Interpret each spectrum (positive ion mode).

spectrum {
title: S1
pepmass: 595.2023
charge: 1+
* 75.0420 -> 11
* 85.0273 -> 36 [C4H5O2+]
* 153.0152 -> 30
* 154.0208 -> 11
* 171.0378 -> 12
* 199.0926 -> 14
* 255.0771 -> 10
* 285.0832 -> 30 [C9H17O10+]
* 287.0890 -> 100 [C16H15O5+]
* 288.0908 -> 34
* 329.0954 -> 19
* 370.0076 -> 12
* 415.1381 -> 12 [C22H23O8+]
* 433.1414 -> 13
* 449.1373 -> 10
* 457.6820 -> 11
* 475.0899 -> 10
* 526.0921 -> 12
}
Ion formula C28H35O14+; adduct and structure open. Likely class: Flavonoids. It comes off at 208 s.

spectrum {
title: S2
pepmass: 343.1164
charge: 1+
* 153.0177 -> 3 [C7H5O4+]
* 267.0633 -> 2 [C16H11O4+]
* 281.0800 -> 5 [C17H13O4+]
* 282.0876 -> 6
* 285.0740 -> 8 [C16H13O5+]
* 297.0745 -> 11 [C17H13O5+]
* 298.0764 -> 2
* 299.0909 -> 9 [C17H15O5+]
* 300.0958 -> 2
* 309.0739 -> 5 [C18H13O5+]
* 310.0833 -> 6
* 311.0903 -> 4 [C18H15O5+]
* 313.0703 -> 31 [C17H13O6+]
* 314.0740 -> 5
* 327.0873 -> 7 [C18H15O6+]
* 328.0927 -> 7
* 329.0955 -> 2
* 343.1168 -> 100 [C19H19O6+ precursor]
}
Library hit: Scutellarein tetramethyl ether; C19H18O6; [M+H]+; COc1ccc(-c2cc(=O)c3c(OC)c(OC)c(OC)cc3o2)cc1. No standard was run, so an isomer is possible. It comes off at 316 s.

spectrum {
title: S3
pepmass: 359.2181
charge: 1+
* 130.0344 -> 1
* 151.1111 -> 1 [C10H15O+]
* 252.1321 -> 1
* 275.1559 -> 1
* 288.1460 -> 1
* 289.1339 -> 1
* 290.1469 -> 1
* 313.2090 -> 1
* 328.0552 -> 1
* 341.1667 -> 1
* 341.2068 -> 13 [C20H30NaO3+]
* 342.2106 -> 4
* 349.1791 -> 1
* 352.3786 -> 1
* 357.2010 -> 1
* 359.2185 -> 100 [C20H32NaO4+ precursor]
}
Ion formula C20H32NaO4+; adduct and structure open. It comes off at 533 s.

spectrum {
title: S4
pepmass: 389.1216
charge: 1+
* 273.0425 -> 1
* 285.0740 -> 1 [C16H13O5+]
* 288.0638 -> 1
* 299.0899 -> 1 [C17H15O5+]
* 313.0691 -> 3 [C17H13O6+]
* 328.0886 -> 1
* 331.0794 -> 11 [C17H15O7+]
* 332.0813 -> 2
* 341.0623 -> 1 [C18H13O7+]
* 342.0667 -> 1
* 355.0754 -> 1
* 356.0863 -> 6
* 357.0907 -> 2
* 359.0754 -> 3 [C18H15O8+]
* 373.0924 -> 1 [C19H17O8+]
* 374.0995 -> 4
* 375.1027 -> 1
* 389.1215 -> 100 [C20H21O8+ precursor]
}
Level 3: C20H20O8 | [M+H]+ | Artemetin or isomer | COc1ccc(-c2oc3cc(OC)c(OC)c(O)c3c(=O)c2OC)cc1OC. It comes off at 321 s.

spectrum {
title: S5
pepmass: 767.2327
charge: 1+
* 208.9412 -> 4
* 237.1175 -> 5
* 251.8429 -> 6
* 365.0975 -> 100
* 366.1015 -> 12
* 371.0613 -> 5 [C15H15O11+]
* 383.1091 -> 6
* 395.0689 -> 18
* 396.0809 -> 7
* 410.0878 -> 7
* 424.9478 -> 5
* 425.0786 -> 4 [C27H14NaO4+]
* 425.1224 -> 62
* 426.1182 -> 11
* 426.1805 -> 4
* 427.1301 -> 4
* 428.8553 -> 4
* 445.0808 -> 7
}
Ion formula C40H40NaO14+; adduct and structure open. It comes off at 317 s.
Chance of each structure for C20H20O7 [2M+Na]+: Tangeritin, COc1ccc(-c2cc(=O)c3c(OC)c(OC)c(OC)c(OC)c3o2)cc1 (0.17); something else (0.83)

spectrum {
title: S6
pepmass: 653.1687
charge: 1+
* 103.0396 -> 2
* 127.0366 -> 7
* 145.0484 -> 6 [C6H9O4+]
* 187.0596 -> 2
* 332.0518 -> 20
* 347.0750 -> 100 [C17H15O8+]
* 348.0765 -> 18
* 653.1721 -> 5 [C29H33O17+ precursor]
}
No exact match. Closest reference: Spinacetin 3-gentiobioside, COc1cc(-c2oc3cc(O)c(OC)c(O)c3c(=O)c2OC2OC(COC3OC(CO)C(O)C(O)C3O)C(O)C(O)C2O)ccc1O ([M+H]+ 671.1818), shifted by -18.0106 (-H2O). That gives C29H33O17+. Reads as water lost: an anhydro form, or an in-source dehydration ion of the same compound. The scaffold is a hypothesis. It comes off at 180 s.

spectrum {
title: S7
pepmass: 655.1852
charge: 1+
* 85.0225 -> 6
* 133.0485 -> 4
* 177.0564 -> 4
* 178.0534 -> 4
* 233.0454 -> 3
* 240.0402 -> 5
* 311.1485 -> 5 [C16H23O6+]
* 319.0796 -> 3
* 331.0428 -> 3
* 332.0493 -> 17
* 347.0743 -> 100 [C17H15O8+]
* 348.0773 -> 16
* 349.0921 -> 4 [C17H17O8+]
* 463.1174 -> 3
* 499.1129 -> 4
* 509.1207 -> 4
* 578.2801 -> 4
* 591.2654 -> 4
}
Ion formula C29H35O17+; adduct and structure open. It comes off at 163 s.

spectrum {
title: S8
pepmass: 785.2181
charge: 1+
* 85.0266 -> 4
* 127.0356 -> 13
* 143.0399 -> 4
* 145.0465 -> 8
* 206.0002 -> 4
* 221.0958 -> 4
* 295.0537 -> 4
* 302.0460 -> 7
* 303.0895 -> 5 [C9H19O11+]
* 307.1042 -> 8
* 316.0493 -> 4
* 317.0636 -> 100 [C16H13O7+]
* 318.0656 -> 26
* 319.0697 -> 4
* 361.2880 -> 4
* 623.1663 -> 11
* 624.1741 -> 4
* 782.4079 -> 4
}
Ion C34H41O21+, likely [M+H]+ of C34H40O21; structure open. It comes off at 151 s.

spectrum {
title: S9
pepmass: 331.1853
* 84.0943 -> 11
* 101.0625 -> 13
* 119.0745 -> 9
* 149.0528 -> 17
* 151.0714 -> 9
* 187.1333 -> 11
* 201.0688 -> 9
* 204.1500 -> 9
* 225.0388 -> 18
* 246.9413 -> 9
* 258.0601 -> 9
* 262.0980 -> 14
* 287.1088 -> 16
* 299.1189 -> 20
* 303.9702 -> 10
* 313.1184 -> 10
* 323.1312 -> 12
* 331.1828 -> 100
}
Unassigned. It comes off at 398 s.

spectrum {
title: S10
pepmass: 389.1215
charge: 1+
* 162.9649 -> 3
* 183.0282 -> 11 [C8H7O5+]
* 211.0221 -> 6 [C9H7O6+]
* 226.0479 -> 4
* 241.0659 -> 12
* 287.0626 -> 4
* 301.0319 -> 4 [C15H9O7+]
* 313.0622 -> 7
* 314.0740 -> 8
* 316.0538 -> 7
* 330.1477 -> 4
* 331.0843 -> 6
* 344.0488 -> 19
* 359.0748 -> 82 [C18H15O8+]
* 360.0771 -> 34
* 374.1013 -> 15
* 376.1029 -> 4
* 389.1238 -> 100 [C20H21O8+ precursor]
}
Ion C20H21O8+, likely [M+H]+ of C20H20O8; structure open. It comes off at 273 s.

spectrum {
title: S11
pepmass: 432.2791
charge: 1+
* 89.0588 -> 37 [C4H9O2+]
* 90.0617 -> 7
* 107.0827 -> 6
* 131.0641 -> 8
* 133.0838 -> 30
* 134.1083 -> 6
* 153.1264 -> 7 [C10H17O+]
* 171.0424 -> 6 [C11H7O2+]
* 175.1028 -> 5
* 177.1061 -> 28
* 239.0262 -> 7
* 390.0911 -> 6
* 397.2517 -> 6
* 415.2521 -> 100 [C18H39O10+]
* 415.3131 -> 8
* 416.2553 -> 24
* 417.2565 -> 7
* 432.2816 -> 35 [C18H42NO10+ precursor]
}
Ion formula C18H42NO10+; adduct and structure open. Another ion of the same compound would help confirm this. It comes off at 117 s.

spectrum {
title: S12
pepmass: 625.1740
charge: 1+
* 313.0753 -> 32 [C10H17O11+]
* 325.0706 -> 71 [C18H13O6+]
* 337.0667 -> 46
* 355.0792 -> 100 [C19H15O7+]
* 385.0905 -> 46 [C20H17O8+]
* 391.0756 -> 29
* 409.0891 -> 51
* 421.0923 -> 44
* 439.1029 -> 30
* 457.1084 -> 34 [C23H21O10+]
* 469.1099 -> 43
* 487.1218 -> 77 [C24H23O11+]
* 505.1305 -> 71 [C24H25O12+]
* 529.1299 -> 33 [C26H25O12+]
* 589.1573 -> 59 [C28H29O14+]
* 607.1644 -> 68 [C28H31O15+]
* 608.1745 -> 29
* 625.1777 -> 97 [C28H33O16+ precursor]
}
Ion formula C28H33O16+; adduct and structure open. It comes off at 117 s.

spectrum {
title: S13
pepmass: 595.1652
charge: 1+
* 307.0571 -> 18 [C18H11O5+]
* 308.0637 -> 20
* 325.0698 -> 45 [C18H13O6+]
* 337.0715 -> 25 [C19H13O6+]
* 355.0828 -> 18 [C19H15O7+]
* 379.0803 -> 27
* 403.0800 -> 18
* 409.0885 -> 23
* 415.2535 -> 22
* 439.1023 -> 21
* 457.1115 -> 72 [C23H21O10+]
* 458.1133 -> 23
* 475.1203 -> 40 [C23H23O11+]
* 511.1186 -> 16 [C26H23O11+]
* 559.1407 -> 38 [C27H27O13+]
* 577.1538 -> 100 [C27H29O14+]
* 578.1612 -> 32
* 595.1662 -> 96 [C27H31O15+ precursor]
}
Level 3: C27H30O15 | [M+H]+ | Vicenin 2 or isomer | O=c1cc(-c2ccc(O)cc2)oc2c(C3OC(CO)C(O)C(O)C3O)c(O)c(C3OC(CO)C(O)C(O)C3O)c(O)c12. It comes off at 108 s.

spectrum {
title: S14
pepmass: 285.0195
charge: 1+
* 92.0462 -> 3
* 108.0425 -> 14
* 156.0101 -> 100 [C6H6NO2S+ (*S(=O)(=O)c1ccc(N)cc1)]
* 157.0138 -> 6
* 158.0053 -> 3
* 285.0194 -> 48 [C10H10ClN4O2S+ precursor]
}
Best structure, with high confidence: Sulfachloropyridazine, Nc1ccc(S(=O)(=O)Nc2ccc(Cl)nn2)cc1 (C10H9ClN4O2S, [M+H]+). It comes off at 135 s.
Chance of each structure for C10H9ClN4O2S [M+H]+: Sulfachloropyridazine, Nc1ccc(S(=O)(=O)Nc2ccc(Cl)nn2)cc1 (0.91); Sulfaclozine, Nc1ccc(S(=O)(=O)Nc2cncc(Cl)n2)cc1 (0.04); something else (0.05)

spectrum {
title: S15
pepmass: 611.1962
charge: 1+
* 85.0249 -> 5
* 129.0533 -> 10 [C6H9O3+]
* 147.0649 -> 7 [C6H11O4+]
* 153.0166 -> 7 [C7H5O4+]
* 177.0525 -> 12
* 193.1204 -> 3
* 303.0421 -> 4
* 303.0859 -> 100 [C16H15O6+]
* 304.0886 -> 18
* 305.0919 -> 4
* 345.1033 -> 6
* 369.0982 -> 5 [C20H17O7+]
* 413.1166 -> 8
* 429.2127 -> 3
* 431.1321 -> 8 [C22H23O9+]
* 449.1391 -> 15 [C22H25O10+]
* 465.1383 -> 25 [C22H25O11+]
* 466.1333 -> 4
}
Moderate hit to Hesperidin, COc1ccc(C2CC(=O)c3c(O)cc(OC4OC(COC5OC(C)C(O)C(O)C5O)C(O)C(O)C4O)cc3O2)cc1O; C28H34O15 as [M+H]+. The formula is firmer than the structure. The isomer Neohesperidin (COc1ccc(C2CC(=O)c3c(O)cc(OC4OC(CO)C(O)C(O)C4OC4OC(C)C(O)C(O)C4O)cc3O2)cc1O) fits about as well. It comes off at 130 s.

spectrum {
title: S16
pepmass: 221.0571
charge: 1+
* 107.0571 -> 1
* 108.0668 -> 3
* 159.0779 -> 1
* 169.0599 -> 1
* 170.0675 -> 1
* 185.0806 -> 13 [C10H9N4+]
* 186.0885 -> 37
* 187.0918 -> 3
* 221.0574 -> 100 [C10H10ClN4+ precursor]
}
Ion C10H10ClN4+, likely [M+H]+ of C10H9ClN4; structure open. It comes off at 78 s.
Chance of each structure for C10H9ClN4 [M+H]+: 4-N-(6-chloropyridazin-3-yl)benzene-1,4-diamine, Nc1ccc(Nc2ccc(Cl)nn2)cc1 (0.29); 4-N-(5-chloropyrimidin-2-yl)benzene-1,4-diamine, Nc1ccc(Nc2ncc(Cl)cn2)cc1 (0.04); Nc1ccc(Nc2nccc(Cl)n2)cc1 (in silico) (0.03); something else (0.64)

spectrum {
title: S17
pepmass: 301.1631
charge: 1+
* 107.0835 -> 52
* 108.0887 -> 5
* 117.0716 -> 6
* 135.0780 -> 90
* 136.0811 -> 10
* 163.0749 -> 100 [C10H11O2+]
* 164.0771 -> 11
* 167.1040 -> 26
* 181.1213 -> 93 [C11H17O2+]
* 182.1215 -> 7
* 191.1056 -> 6 [C12H15O2+]
* 195.1009 -> 18 [C11H15O3+]
* 209.1149 -> 39 [C12H17O3+]
* 227.1182 -> 5
* 241.1428 -> 97 [C13H21O4+]
* 242.1457 -> 15
* 269.1385 -> 50 [C14H21O5+]
* 270.1414 -> 11
}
Ion C15H25O6+, likely [M+H]+ of C15H24O6; structure open. It comes off at 341 s.

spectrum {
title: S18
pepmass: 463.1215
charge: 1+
* 311.0538 -> 3 [C17H11O6+]
* 313.0696 -> 15 [C17H13O6+]
* 314.0735 -> 6
* 315.0795 -> 3
* 327.0834 -> 5 [C18H15O6+]
* 328.0596 -> 8
* 338.0778 -> 3
* 343.0786 -> 29 [C18H15O7+]
* 344.0846 -> 5
* 353.1093 -> 3
* 367.0804 -> 3 [C20H15O7+]
* 373.0911 -> 5 [C19H17O8+]
* 397.0858 -> 4
* 409.0817 -> 3
* 427.0991 -> 6 [C22H19O9+]
* 428.1009 -> 3
* 445.1090 -> 13 [C22H21O10+]
* 463.1219 -> 100 [C22H23O11+ precursor]
}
Ion formula C22H23O11+; adduct and structure open. May be an in-source fragment. It comes off at 148 s.

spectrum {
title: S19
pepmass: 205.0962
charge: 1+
* 116.0434 -> 3
* 117.0557 -> 4
* 118.0636 -> 16 [C8H8N+]
* 132.0815 -> 7 [C9H10N+]
* 136.0751 -> 3
* 142.0360 -> 5
* 142.0722 -> 5
* 143.0729 -> 3
* 144.0820 -> 14
* 146.0586 -> 35 [C9H8NO+]
* 147.0625 -> 6
* 159.0911 -> 13 [C10H11N2+]
* 170.0562 -> 4
* 171.0582 -> 4
* 188.0366 -> 4
* 188.0685 -> 100 [C11H10NO2+]
* 189.0732 -> 14
* 194.9823 -> 4
}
Level 3: C11H12N2O2 | [M+H]+ | Tryptophan or isomer | NC(Cc1c[nH]c2ccccc12)C(=O)O The spectrum does not separate it from O=C(O)CNCc1c[nH]c2ccccc12. It comes off at 77 s.

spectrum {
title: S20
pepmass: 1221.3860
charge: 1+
* 129.0547 -> 2
* 286.0508 -> 7
* 301.0692 -> 100 [C16H13O6+]
* 302.0741 -> 17
* 303.0847 -> 14 [C16H15O6+]
* 304.0867 -> 3
* 431.1401 -> 2
* 449.1444 -> 6 [C22H25O10+]
* 463.1202 -> 23
* 464.0809 -> 2
* 464.1282 -> 4
* 465.1289 -> 6
* 609.1782 -> 43
* 610.1824 -> 16
* 611.1960 -> 8
}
Ion formula C56H69O30+; adduct and structure open. Likely class: Flavonoids. It comes off at 168 s.

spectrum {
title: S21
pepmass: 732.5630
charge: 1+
* 109.0644 -> 4
* 119.0806 -> 4
* 195.0898 -> 5
* 262.2592 -> 21
* 268.2847 -> 5
* 272.2580 -> 5 [C16H34NO2+]
* 280.2578 -> 21
* 316.2831 -> 8 [C18H38NO3+]
* 516.4833 -> 5
* 534.4806 -> 7
* 552.4921 -> 53
* 553.5016 -> 8
* 554.5067 -> 6
* 567.4315 -> 4
* 570.5086 -> 100 [C34H68NO5+]
* 571.5109 -> 30
* 572.5167 -> 6
* 587.4246 -> 4
}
Ion C40H78NO10+, likely [M+H]+ of C40H77NO10; structure open. It comes off at 677 s.

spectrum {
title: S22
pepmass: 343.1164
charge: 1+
* 153.0156 -> 3
* 181.0114 -> 4 [C8H5O5+]
* 199.0232 -> 2 [C8H7O6+]
* 284.0652 -> 3
* 285.0736 -> 9 [C16H13O5+]
* 286.0774 -> 2
* 312.0648 -> 3
* 313.0691 -> 73 [C17H13O6+]
* 314.0725 -> 9
* 327.0803 -> 2
* 328.0929 -> 8
* 329.0612 -> 2
* 343.1155 -> 100 [C19H19O6+ precursor]
}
Neutral formula C19H18O6 ([M+H]+); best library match 6-Demethoxytangeretin, SMILES COc1ccc(-c2cc(=O)c3c(OC)cc(OC)c(OC)c3o2)cc1. It comes off at 292 s.

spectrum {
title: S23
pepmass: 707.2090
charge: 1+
* 127.0367 -> 5 [C4H8NaO3+]
* 132.9868 -> 4
* 158.0575 -> 4
* 257.9549 -> 6
* 259.0725 -> 4
* 294.0374 -> 5
* 307.2129 -> 4
* 335.0479 -> 23
* 350.0750 -> 5
* 351.0782 -> 4
* 365.0975 -> 100
* 366.0976 -> 17
* 393.1125 -> 5
* 453.1744 -> 4
* 598.3843 -> 10
* 626.0483 -> 4
* 683.0757 -> 4
* 699.7551 -> 5
}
[2M+Na]+ of C19H18O6: Scutellarein tetramethyl ether, COc1ccc(-c2cc(=O)c3c(OC)c(OC)c(OC)cc3o2)cc1, or an isomer much like it. Likely class: Flavonoids. Another ion of the same compound would help confirm this. It comes off at 319 s.

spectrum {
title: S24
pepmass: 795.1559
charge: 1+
* 145.0266 -> 5
* 177.0517 -> 48 [C8H10NaO3+]
* 178.0587 -> 6
* 199.0345 -> 12 [C10H8NaO3+]
* 211.1287 -> 3
* 233.0235 -> 21
* 334.0339 -> 5
* 339.0422 -> 4
* 406.1598 -> 8
* 408.9692 -> 3
* 409.0111 -> 3
* 409.0746 -> 100
* 410.0224 -> 3
* 410.0883 -> 6
* 411.0828 -> 7
* 490.7428 -> 3
* 576.0897 -> 3
* 600.1312 -> 4
}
Ion formula C32H36NaO22+; adduct and structure open. It comes off at 104 s.

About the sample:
Sample origin: Citrus sinensis
MS platform: maXis 4G
Sample metadata: extract: ethanol; strain: Valencia orange; material: leaf
Project: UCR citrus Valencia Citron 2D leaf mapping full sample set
